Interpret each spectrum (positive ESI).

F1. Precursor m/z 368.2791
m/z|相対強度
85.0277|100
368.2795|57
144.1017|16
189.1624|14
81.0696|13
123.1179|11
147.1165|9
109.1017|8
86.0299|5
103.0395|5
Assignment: Composition C21H38NO4+; not identified further. Confidence 1.00. RT 5.6 min.
Peak assignments: 81.0696: C6H9+; 85.0277: C4H5O2+; 103.0395: C4H7O3+; 109.1017: C8H13+; 144.1017: C7H14NO2+; 147.1165: C11H15+; 189.1624: C14H21+; 368.2795: precursor

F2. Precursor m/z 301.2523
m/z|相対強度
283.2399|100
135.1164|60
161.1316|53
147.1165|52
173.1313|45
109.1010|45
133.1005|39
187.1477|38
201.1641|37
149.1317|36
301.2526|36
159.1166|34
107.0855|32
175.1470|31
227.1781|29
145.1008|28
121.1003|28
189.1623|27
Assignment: Level 3: related to the [M+H-H2O]+ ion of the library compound, CC(C=O)=CCCC(C)C1CCC(C)C12CC=C(C)C(O)C2, with +CH2 (+14.0157 Da). Ion formula C21H33O+. Reads as one more CH2 (methylated form or homolog). The formula is firmer than the structure. RT 5.2 min.
Peak assignments: 107.0855: C8H11+; 109.1010: C8H13+; 121.1003: C9H13+; 133.1005: C10H13+; 135.1164: C10H15+; 145.1008: C11H13+; 147.1165: C11H15+; 149.1317: C11H17+; 159.1166: C12H15+; 161.1316: C12H17+; 173.1313: C13H17+; 175.1470: C13H19+; 187.1477: C14H19+; 189.1623: C14H21+; 201.1641: C15H21+; 227.1781: C17H23+; 283.2399: C21H31+; 301.2526: precursor

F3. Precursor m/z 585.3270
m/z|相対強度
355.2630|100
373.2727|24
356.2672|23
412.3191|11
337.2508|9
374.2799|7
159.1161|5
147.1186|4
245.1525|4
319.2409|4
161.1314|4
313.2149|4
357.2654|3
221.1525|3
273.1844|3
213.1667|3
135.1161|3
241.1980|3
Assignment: Composition C30H49O11+; not identified further. Class: Steroids and steroid derivatives. Confidence 0.99. RT 4.1 min.
Candidates for C30H48O11 [M+H]+, with the chance of each: hyocholate 6-O-(beta-glucuronate), CC(CCC(=O)O)C1CCC2C3C(O)C(OC4OC(C(=O)O)C(O)C(O)C4O)C4CC(O)CCC4(C)C3CCC12C: 8%; CC(CCC(=O)O)C1CCC2C3C(OC4OC(C(=O)O)C(O)C(O)C4O)C(O)C4CC(O)CCC4(C)C3CCC12C: 6%; other: 86%
Peak assignments: 159.1161: C12H15+; 161.1314: C12H17+; 245.1525: C16H21O2+; 319.2409: C24H31+; 355.2630: C24H35O2+; 373.2727: C24H37O3+

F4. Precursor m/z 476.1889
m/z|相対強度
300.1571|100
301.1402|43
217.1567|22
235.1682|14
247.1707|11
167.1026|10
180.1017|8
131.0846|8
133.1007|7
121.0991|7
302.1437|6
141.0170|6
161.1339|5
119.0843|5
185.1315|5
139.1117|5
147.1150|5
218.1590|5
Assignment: Ion C22H31NNaO9+, likely [M+Na]+ of C22H31NO9; structure open. Class: Organooxygen compounds. Another ion of the same compound would help confirm this. Confidence 0.92. RT 3.9 min.
Peak assignments: 119.0843: C9H11+; 131.0846: C10H11+; 133.1007: C10H13+; 139.1117: C9H15O+; 141.0170: C6H5O4+; 167.1026: C8H16NaO2+; 180.1017: C10H14NO2+; 185.1315: C14H17+; 235.1682: C15H23O2+

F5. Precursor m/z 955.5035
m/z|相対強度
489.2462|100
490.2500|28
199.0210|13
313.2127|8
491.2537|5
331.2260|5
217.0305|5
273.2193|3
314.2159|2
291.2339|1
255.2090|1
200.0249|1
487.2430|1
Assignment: Composition C50H76NaO16+; not identified further. Class: Steroids and steroid derivatives. Confidence 0.98. RT 4.9 min.
Peak assignments: 199.0210: C6H8NaO6+; 217.0305: C6H10NaO7+

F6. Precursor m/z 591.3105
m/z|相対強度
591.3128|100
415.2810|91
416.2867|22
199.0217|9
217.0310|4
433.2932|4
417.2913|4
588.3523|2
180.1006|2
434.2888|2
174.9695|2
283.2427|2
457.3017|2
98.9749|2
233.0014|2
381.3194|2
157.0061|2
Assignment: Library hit: CC(CCC(=O)O)C1CCC2C3CCC4CC(OC5OC(C(=O)O)C(O)C(O)C5O)CCC4(C)C3CC(O)C12C; C30H48O10; [M+Na]+. A positional isomer or stereoisomer could give the same spectrum. (Lipids and lipid-like molecules > Steroids and steroid derivatives). RT 5.3 min.
Peak assignments: 217.0310: C6H10NaO7+; 415.2810: C24H40NaO4+; 591.3128: precursor

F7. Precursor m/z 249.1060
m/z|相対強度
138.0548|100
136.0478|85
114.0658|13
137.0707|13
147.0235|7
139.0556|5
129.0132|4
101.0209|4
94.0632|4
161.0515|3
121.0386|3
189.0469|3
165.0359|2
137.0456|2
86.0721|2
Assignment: Composition C8H14N6NaO2+; not identified further. Another ion of the same compound would help confirm this. Confidence 0.96. RT 0.2 min.
Peak assignments: 114.0658: C4H8N3O+; 136.0478: C4H7N3NaO+

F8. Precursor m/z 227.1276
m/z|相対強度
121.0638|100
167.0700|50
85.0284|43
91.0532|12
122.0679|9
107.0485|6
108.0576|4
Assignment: Ion C12H19O4+, likely [M+H]+ of C12H18O4; structure open. Confidence 0.96. RT 3.7 min.
Peak assignments: 85.0284: C4H5O2+; 91.0532: C7H7+; 107.0485: C7H7O+; 121.0638: C8H9O+; 167.0700: C9H11O3+

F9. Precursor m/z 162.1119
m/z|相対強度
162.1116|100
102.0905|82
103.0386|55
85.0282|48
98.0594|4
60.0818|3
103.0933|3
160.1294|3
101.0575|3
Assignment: Composition C7H16NO3+; not identified further. Confidence 1.00. RT 0.3 min.
Peak assignments: 60.0818: C3H10N+; 85.0282: C4H5O2+; 98.0594: C5H8NO+; 102.0905: C5H12NO+; 103.0386: C4H7O3+; 162.1116: precursor

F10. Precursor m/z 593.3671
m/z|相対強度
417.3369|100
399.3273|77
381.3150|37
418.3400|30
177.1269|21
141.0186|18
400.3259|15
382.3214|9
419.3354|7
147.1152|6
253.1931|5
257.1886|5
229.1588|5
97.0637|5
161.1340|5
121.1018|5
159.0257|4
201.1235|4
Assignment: Ion C33H53O9+, likely [M+H]+ of C33H52O9; structure open. Confidence 0.96. RT 5.7 min.
Peak assignments: 97.0637: C6H9O+; 121.1018: C9H13+; 141.0186: C6H5O4+; 147.1152: C11H15+; 177.1269: C12H17O+; 229.1588: C16H21O+; 253.1931: C19H25+; 257.1886: C18H25O+; 381.3150: C27H41O+; 399.3273: C27H43O2+; 417.3369: C27H45O3+; 419.3354: C23H47O6+

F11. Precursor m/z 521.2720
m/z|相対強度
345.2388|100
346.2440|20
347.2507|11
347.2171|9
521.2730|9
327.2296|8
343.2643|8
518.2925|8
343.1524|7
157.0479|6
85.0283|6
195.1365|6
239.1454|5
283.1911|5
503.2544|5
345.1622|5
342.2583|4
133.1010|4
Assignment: Ion C26H42NaO9+, likely [M+Na]+ of C26H42O9; structure open. Confidence 0.91. RT 4.7 min.
Peak assignments: 85.0283: C4H5O2+; 133.1010: C10H13+; 157.0479: C7H9O4+; 283.1911: C16H27O4+; 343.1524: C18H24NaO5+; 343.2643: C23H35O2+; 345.2388: C20H34NaO3+; 521.2730: precursor

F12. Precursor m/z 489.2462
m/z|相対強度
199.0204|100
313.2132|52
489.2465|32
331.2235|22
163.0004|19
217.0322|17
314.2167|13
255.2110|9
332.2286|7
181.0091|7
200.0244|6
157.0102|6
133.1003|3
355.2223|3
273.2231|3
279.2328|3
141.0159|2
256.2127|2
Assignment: Composition C25H38NaO8+; not identified further. Class: Steroids and steroid derivatives. Confidence 1.00. RT 4.8 min.
Peak assignments: 157.0102: C4H6NaO5+; 163.0004: C6H4NaO4+; 181.0091: C6H6NaO5+; 199.0204: C6H8NaO6+; 255.2110: C19H27+; 313.2132: C19H30NaO2+; 489.2465: precursor

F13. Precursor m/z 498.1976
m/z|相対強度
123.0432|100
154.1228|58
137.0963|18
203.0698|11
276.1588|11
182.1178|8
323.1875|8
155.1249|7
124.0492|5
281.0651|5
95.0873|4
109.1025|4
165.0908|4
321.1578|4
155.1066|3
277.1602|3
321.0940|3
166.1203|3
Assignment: Ion C23H32NO11+, likely [M+H]+ of C23H31NO11; structure open. Class: Organooxygen compounds. Confidence 0.95. RT 3.5 min.
Peak assignments: 123.0432: C7H7O2+; 137.0963: C9H13O+; 154.1228: C9H16NO+; 182.1178: C10H16NO2+; 203.0698: C12H11O3+; 276.1588: C16H22NO3+; 281.0651: C13H13O7+

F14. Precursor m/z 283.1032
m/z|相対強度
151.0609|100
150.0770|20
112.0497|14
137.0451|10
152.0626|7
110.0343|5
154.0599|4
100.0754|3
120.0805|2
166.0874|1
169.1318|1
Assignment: Ion C11H15N4O5+, likely [M+H]+ of C11H14N4O5; structure open. Confidence 0.97. RT 0.5 min.
Candidates for C11H14N4O5 [M+H]+, with the chance of each: 6-O-methylinosine, COc1ncnc2c1ncn2C1OC(CO)C(O)C1O: 10%; 1-Methylinosine, Cn1cnc2c(ncn2C2OC(CO)C(O)C2O)c1=O: 9%; other: 81%
Peak assignments: 110.0343: C4H4N3O+; 112.0497: C4H6N3O+; 137.0451: C5H5N4O+; 151.0609: C6H7N4O+

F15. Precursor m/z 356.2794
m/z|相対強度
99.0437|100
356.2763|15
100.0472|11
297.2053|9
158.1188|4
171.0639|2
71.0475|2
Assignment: Composition C20H38NO4+; not identified further. Confidence 0.95. RT 5.8 min.
Peak assignments: 99.0437: C5H7O2+; 297.2053: C17H29O4+; 356.2763: precursor

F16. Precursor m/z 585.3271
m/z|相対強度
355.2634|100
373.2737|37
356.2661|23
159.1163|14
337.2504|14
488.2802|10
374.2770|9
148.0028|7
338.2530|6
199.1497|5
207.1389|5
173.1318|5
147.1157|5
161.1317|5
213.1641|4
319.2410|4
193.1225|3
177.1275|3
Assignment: Composition C30H49O11+; not identified further. Confidence 0.99. RT 4.6 min.
Candidates for C30H48O11 [M+H]+, with the chance of each: hyocholate 6-O-(beta-glucuronate), CC(CCC(=O)O)C1CCC2C3C(O)C(OC4OC(C(=O)O)C(O)C(O)C4O)C4CC(O)CCC4(C)C3CCC12C: 8%; CC(CCC(=O)O)C1CCC2C3C(OC4OC(C(=O)O)C(O)C(O)C4O)C(O)C4CC(O)CCC4(C)C3CCC12C: 6%; other: 86%
Peak assignments: 147.1157: C11H15+; 159.1163: C12H15+; 161.1317: C12H17+; 173.1318: C13H17+; 207.1389: C13H19O2+; 213.1641: C16H21+; 355.2634: C24H35O2+; 373.2737: C24H37O3+

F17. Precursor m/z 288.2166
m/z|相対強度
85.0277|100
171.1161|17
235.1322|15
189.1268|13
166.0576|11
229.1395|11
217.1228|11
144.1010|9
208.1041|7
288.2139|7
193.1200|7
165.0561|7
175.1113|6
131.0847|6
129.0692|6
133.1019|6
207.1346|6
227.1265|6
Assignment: Composition C15H30NO4+; not identified further. Class: Fatty Acyls. Confidence 0.98. RT 3.9 min.
Peak assignments: 85.0277: C4H5O2+; 129.0692: C10H9+; 131.0847: C10H11+; 133.1019: C10H13+; 144.1010: C7H14NO2+; 171.1161: C13H15+; 175.1113: C12H15O+; 189.1268: C13H17O+; 193.1200: C12H17O2+; 288.2139: precursor

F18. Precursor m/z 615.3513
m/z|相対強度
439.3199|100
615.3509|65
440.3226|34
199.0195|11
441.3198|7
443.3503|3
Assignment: Ion C33H52NaO9+, likely [M+Na]+ of C33H52O9; structure open. Class: Steroids and steroid derivatives. Another ion of the same compound would help confirm this. Confidence 0.91. RT 5.7 min.
Peak assignments: 199.0195: C6H8NaO6+; 615.3509: precursor

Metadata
Sample origin: Homo sapiens
MS platform: maXis
Preparation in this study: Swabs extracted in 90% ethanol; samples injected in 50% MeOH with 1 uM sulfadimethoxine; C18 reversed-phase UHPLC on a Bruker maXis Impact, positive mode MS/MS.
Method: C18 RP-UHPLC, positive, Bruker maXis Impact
Treatment: after probiotic supplement
Material: urine
Clinical group: pregnant
Data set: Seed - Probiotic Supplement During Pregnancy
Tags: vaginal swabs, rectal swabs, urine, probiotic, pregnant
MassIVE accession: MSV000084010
